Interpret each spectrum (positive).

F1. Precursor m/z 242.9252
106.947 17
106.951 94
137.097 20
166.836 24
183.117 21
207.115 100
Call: Unknown. Elutes at 22.0 min.

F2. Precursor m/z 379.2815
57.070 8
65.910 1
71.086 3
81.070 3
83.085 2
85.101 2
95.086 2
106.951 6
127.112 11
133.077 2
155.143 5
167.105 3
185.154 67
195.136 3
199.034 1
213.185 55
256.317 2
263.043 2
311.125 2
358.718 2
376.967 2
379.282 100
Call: Likely formula C21H40O4 ([M+Na]+, ion C21H40NaO4+). Likely class: Fatty Acyls. Elutes at 22.4 min.
Candidates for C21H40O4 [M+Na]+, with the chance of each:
- 3-octanoyloxypropyl decanoate, CCCCCCCCCC(=O)OCCCOC(=O)CCCCCCC 0.45
- 1-octanoyloxypropan-2-yl decanoate, CCCCCCCCCC(=O)OC(C)COC(=O)CCCCCCC 0.21
- 2-octanoyloxypropyl decanoate, CCCCCCCCCC(=O)OCC(C)OC(=O)CCCCCCC 0.12
- other 0.22
Peaks:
- 57.070: C4H9+
- 71.086: C5H11+
- 127.112: C8H15O+
- 155.143: C10H19O+
- 167.105: C8H16NaO2+
- 185.154: C11H21O2+
- 195.136: C10H20NaO2+
- 213.185: C13H25O2+
- 379.282: C21H40NaO4+ precursor

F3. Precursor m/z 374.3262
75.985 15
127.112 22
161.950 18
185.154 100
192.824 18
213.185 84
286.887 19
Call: Ion formula C21H44NO4+; adduct and structure open. Elutes at 22.5 min.
Candidates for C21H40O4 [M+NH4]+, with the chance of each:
- 1-octanoyloxypropan-2-yl decanoate, CCCCCCCCCC(=O)OC(C)COC(=O)CCCCCCC 0.05
- 3-octanoyloxypropyl decanoate, CCCCCCCCCC(=O)OCCCOC(=O)CCCCCCC 0.05
- 2-octanoyloxypropyl decanoate, CCCCCCCCCC(=O)OCC(C)OC(=O)CCCCCCC 0.05
- [(2R)-4-octanoyloxypentan-2-yl] octanoate, CCCCCCCC(=O)OC(C)CC(C)OC(=O)CCCCCCC 0.04
- CCCCCCCCCC(=O)OCCCCCCCCCC(=O)OC (in silico) 0.03
- other 0.78
Peaks:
- 127.112: C8H15O+
- 185.154: C11H21O2+
- 213.185: C13H25O2+

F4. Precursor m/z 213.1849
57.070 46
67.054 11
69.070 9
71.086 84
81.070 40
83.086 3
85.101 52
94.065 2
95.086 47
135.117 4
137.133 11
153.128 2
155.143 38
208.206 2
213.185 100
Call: Ion formula C13H25O2+; adduct and structure open. Likely class: Fatty Acyls. Elutes at 22.5 min.
Peaks:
- 57.070: C4H9+
- 67.054: C5H7+
- 69.070: C5H9+
- 71.086: C5H11+
- 81.070: C6H9+
- 85.101: C6H13+
- 95.086: C7H11+
- 135.117: C10H15+ (loss of C3H10O2)
- 137.133: C10H17+ (loss of C3H8O2)
- 155.143: C10H19O+ (loss of C3H6O)
- 213.185: C13H25O2+ precursor

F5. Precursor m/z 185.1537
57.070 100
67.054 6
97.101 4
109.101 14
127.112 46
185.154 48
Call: Ion formula C11H21O2+; adduct and structure open. Likely class: Fatty Acyls. May be an in-source fragment of F3. Elutes at 22.5 min.
Peaks:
- 57.070: C4H9+
- 67.054: C5H7+
- 109.101: C8H13+ (loss of C3H8O2)
- 127.112: C8H15O+ (loss of C3H6O)
- 185.154: C11H21O2+ precursor

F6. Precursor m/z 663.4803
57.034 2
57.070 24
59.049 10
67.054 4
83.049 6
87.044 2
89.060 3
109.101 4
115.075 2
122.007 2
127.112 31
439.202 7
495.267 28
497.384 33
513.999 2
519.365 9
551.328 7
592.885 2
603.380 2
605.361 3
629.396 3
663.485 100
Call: Likely formula C37H68O8 ([M+Na]+, ion C37H68NaO8+). Elutes at 22.7 min.
Candidates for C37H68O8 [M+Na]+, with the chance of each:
- [3-octanoyloxy-2,2-bis(octanoyloxymethyl)propyl] octanoate, CCCCCCCC(=O)OCC(COC(=O)CCCCCCC)(COC(=O)CCCCCCC)COC(=O)CCCCCCC 0.21
- CCCCC(CC)C(=O)OCC(COC(=O)C(CC)CCCC)(COC(=O)C(CC)CCCC)COC(=O)C(CC)CCCC 0.10
- other 0.69
Peaks:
- 57.034: C3H5O+
- 57.070: C4H9+
- 59.049: C3H7O+
- 67.054: C5H7+
- 83.049: C5H7O+
- 87.044: C4H7O2+
- 109.101: C8H13+
- 115.075: C6H11O2+
- 127.112: C8H15O+
- 519.365: C29H52NaO6+
- 663.485: C37H68NaO8+ precursor

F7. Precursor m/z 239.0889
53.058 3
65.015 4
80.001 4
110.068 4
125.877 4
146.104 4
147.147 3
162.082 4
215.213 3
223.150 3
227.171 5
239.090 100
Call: No annotation. Elutes at 23.0 min.

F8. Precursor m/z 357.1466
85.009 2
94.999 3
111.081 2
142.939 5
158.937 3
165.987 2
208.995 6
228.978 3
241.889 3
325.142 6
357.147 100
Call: Unknown. Elutes at 23.1 min.

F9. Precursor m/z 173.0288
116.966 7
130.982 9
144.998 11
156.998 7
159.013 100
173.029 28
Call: No confident match or formula. Elutes at 23.3 min.

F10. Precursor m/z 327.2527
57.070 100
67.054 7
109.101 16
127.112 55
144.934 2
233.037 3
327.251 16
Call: Ion formula C19H35O4+; adduct and structure open. Possibly formed in the source. Elutes at 23.3 min.
Peaks:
- 57.070: C4H9+
- 67.054: C5H7+
- 109.101: C8H13+
- 127.112: C8H15O+
- 327.251: C19H35O4+ precursor

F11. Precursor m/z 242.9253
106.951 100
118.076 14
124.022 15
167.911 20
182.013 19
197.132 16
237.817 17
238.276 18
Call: Unknown. Elutes at 23.3 min.

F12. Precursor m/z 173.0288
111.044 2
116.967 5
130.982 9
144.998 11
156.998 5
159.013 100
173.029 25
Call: Unassigned. Elutes at 23.5 min.

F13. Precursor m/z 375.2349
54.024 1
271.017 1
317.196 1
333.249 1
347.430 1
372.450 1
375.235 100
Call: Unassigned. Elutes at 23.7 min.

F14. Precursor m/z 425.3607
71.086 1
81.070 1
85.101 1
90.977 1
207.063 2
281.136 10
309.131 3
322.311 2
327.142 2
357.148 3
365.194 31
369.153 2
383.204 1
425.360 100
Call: No confident match or formula. Elutes at 24.2 min.

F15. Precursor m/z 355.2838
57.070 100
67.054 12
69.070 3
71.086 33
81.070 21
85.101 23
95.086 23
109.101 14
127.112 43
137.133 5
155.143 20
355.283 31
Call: Ion formula C21H39O4+; adduct and structure open. Possibly formed in the source. Elutes at 24.5 min.
Peaks:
- 57.070: C4H9+
- 67.054: C5H7+
- 71.086: C5H11+
- 81.070: C6H9+
- 85.101: C6H13+
- 95.086: C7H11+
- 109.101: C8H13+
- 127.112: C8H15O+
- 137.133: C10H17+
- 155.143: C10H19O+
- 355.283: C21H39O4+ precursor

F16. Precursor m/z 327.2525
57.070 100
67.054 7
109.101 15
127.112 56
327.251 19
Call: Ion formula C19H35O4+; adduct and structure open. Possibly formed in the source. Elutes at 24.5 min.
Peaks:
- 57.070: C4H9+
- 67.054: C5H7+
- 109.101: C8H13+
- 127.112: C8H15O+
- 327.251: C19H35O4+ precursor

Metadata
MS platform: Q Exactive HF
This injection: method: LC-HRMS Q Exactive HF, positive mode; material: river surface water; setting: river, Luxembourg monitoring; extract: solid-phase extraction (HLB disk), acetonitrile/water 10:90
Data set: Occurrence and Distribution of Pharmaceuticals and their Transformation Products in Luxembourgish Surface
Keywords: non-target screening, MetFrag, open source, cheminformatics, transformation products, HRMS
